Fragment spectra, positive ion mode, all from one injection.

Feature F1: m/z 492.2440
strong (>30%): 133.101 [C10H13+] 147.117 [C11H15+] 173.132 [C13H17+] 191.143 [C13H19O+] 209.153 [C13H21O2+] 227.164 [C13H23O3+]
medium (5-30%): 85.029 [C4H5O2+] 87.008 [C3H3O3+] 97.029 [C5H5O2+] 97.065 [C6H9O+] 105.019 [C3H5O4+] 105.070 [C8H9+] 107.086 [C8H11+] 109.029 [C6H5O2+] 109.065 [C7H9O+] 109.101 [C8H13+] 115.076 [C6H11O2+] 119.086 [C9H11+] 121.101 [C9H13+] 127.039 [C6H7O3+] 131.086 [C10H11+] 135.080 [C9H11O+] 145.049 [C6H9O4+] 149.132 [C11H17+] 153.091 [C9H13O2+] 163.148 [C12H19+] 165.127 [C11H17O+] 231.050 [C9H11O7+]
Which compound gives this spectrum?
C22H38NO11+; most likely C22H34O11 as [M+NH4]+. No structure assigned. Estimated probability 0.99. RT 3.5 min.

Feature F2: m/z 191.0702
strong (>30%): 159.044 [C10H7O2+ (loss of CH4O)] 191.070 [C11H11O3+ precursor]
medium (5-30%): 103.055 [C8H7+ (loss of C3H4O3)] 119.086 [C9H11+ (loss of C2O3)] 131.049 [C9H7O+ (loss of C2H4O2)]
weak (<5%): 79.055 [C6H7+] 91.055 [C7H7+] 95.050 [C6H7O+ (loss of C5H4O2)] 132.057 133.101 135.080 [C9H11O+ (loss of C2O2)] 149.060 [C9H9O2+ (loss of C2H2O)]
Which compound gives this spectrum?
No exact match. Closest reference: Sinapyl alcohol, COc1cc(C=CCO)cc(OC)c1O ([M+H-H2O]+ 193.0859), shifted by -2.0157 (-H2). Ion formula C11H11O3+. The link is tentative. RT 3.5 min.

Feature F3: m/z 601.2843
strong (>30%): 601.283 [C27H46NaO13+ precursor]
medium (5-30%): 423.235 [C21H36NaO7+] 425.251 [C21H38NaO7+]
weak (<5%): 119.011 [C5H4NaO2+] 119.085 137.020 137.060 [C8H9O2+] 181.011 [C6H6NaO5+] 195.065 201.037 [C6H10NaO6+] 203.053 [C6H12NaO6+] 209.081 210.084 277.178 293.043 313.055 323.146 [C15H24NaO6+] 331.065 [C11H16NaO10+] 363.090 [C12H20NaO11+] 365.108 [C14H21O11+] 421.218 439.229 [C21H36NaO8+] 441.245 [C21H38NaO8+] 517.703
Which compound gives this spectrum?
C27H46NaO13+; most likely C27H46O13 as [M+Na]+. No structure assigned. Estimated probability 0.92. RT 3.6 min.

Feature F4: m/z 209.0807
strong (>30%): 149.060 [C9H9O2+ (loss of C2H4O2)] 177.054 [C10H9O3+ (loss of CH4O)] 195.065 [C10H11O4+ (loss of CH2)]
medium (5-30%): 93.070 [C7H9+] 121.065 [C8H9O+ (loss of C3H4O3)] 131.049 [C9H7O+ (loss of C2H6O3)] 135.044 [C8H7O2+ (loss of C3H6O2)] 159.044 [C10H7O2+ (loss of CH6O2)] 191.070 [C11H11O3+ (loss of H2O)] 209.081 [C11H13O4+ precursor]
weak (<5%): 91.055 95.050 103.054 105.070 107.049 133.065 134.036 148.052
Identity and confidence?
Ion formula C11H13O4+; adduct and structure open. Estimated probability 1.00. RT 3.6 min.

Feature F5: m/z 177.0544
strong (>30%): 93.070 [C7H9+ (loss of C3O3)] 149.060 [C9H9O2+ (loss of CO)] 177.054 [C10H9O3+ precursor]
medium (5-30%): 91.055 [C7H7+ (loss of C3H2O3)] 95.050 [C6H7O+ (loss of C4H2O2)] 121.065 [C8H9O+ (loss of C2O2)] 121.101
weak (<5%): 79.055 95.086 103.055 105.070 [C8H9+ (loss of C2O3)] 107.086 128.951 131.049 133.065 135.945
Identity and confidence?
Ion formula C10H9O3+; adduct and structure open. Likely class: Benzofurans. Estimated probability 1.00. RT 3.6 min.

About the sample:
Organism or sample type: Stachytarpheta cayennensis
Instrument: Q Exactive
Extract: methanol-water (4:1)
Material: plant
Latitude and longitude as deposited: 21.62 N, 158.02 W
Method: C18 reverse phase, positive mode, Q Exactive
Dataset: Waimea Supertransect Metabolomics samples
